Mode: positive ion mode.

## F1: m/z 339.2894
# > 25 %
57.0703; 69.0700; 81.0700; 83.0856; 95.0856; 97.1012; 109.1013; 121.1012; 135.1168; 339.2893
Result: The ion is C21H39O3+. Class: Glycerolipids. Estimated probability 1.00. Observed at 480 s.
Assigned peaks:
57.0703 = C4H9+
69.0700 = C5H9+
81.0700 = C6H9+
83.0856 = C6H11+
95.0856 = C7H11+
97.1012 = C7H13+
109.1013 = C8H13+
121.1012 = C9H13+
135.1168 = C10H15+
339.2893 = C21H39O3+ precursor

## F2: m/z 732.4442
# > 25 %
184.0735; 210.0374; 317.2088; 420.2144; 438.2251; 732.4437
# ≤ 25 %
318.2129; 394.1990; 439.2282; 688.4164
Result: Unknown. Observed at 496 s.

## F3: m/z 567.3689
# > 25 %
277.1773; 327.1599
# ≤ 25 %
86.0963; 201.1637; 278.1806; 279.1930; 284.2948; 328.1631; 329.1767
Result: Unassigned. Observed at 503 s.

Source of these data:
The study covers: Alternaria sp. CIGOM4, Penicillium echinulatum CONTIG4, Biatriospora sp. CIGOM2, Penicillium sp. CIGOM10
Instrument: Q Exactive Plus
Sample: extract: methanol-chloroform 1:1, defatted with hexane; material: fungal solid rice culture extract
Project: SELECTED DEEP SEA SEDIMENT FUNGI CIGOM 20211012
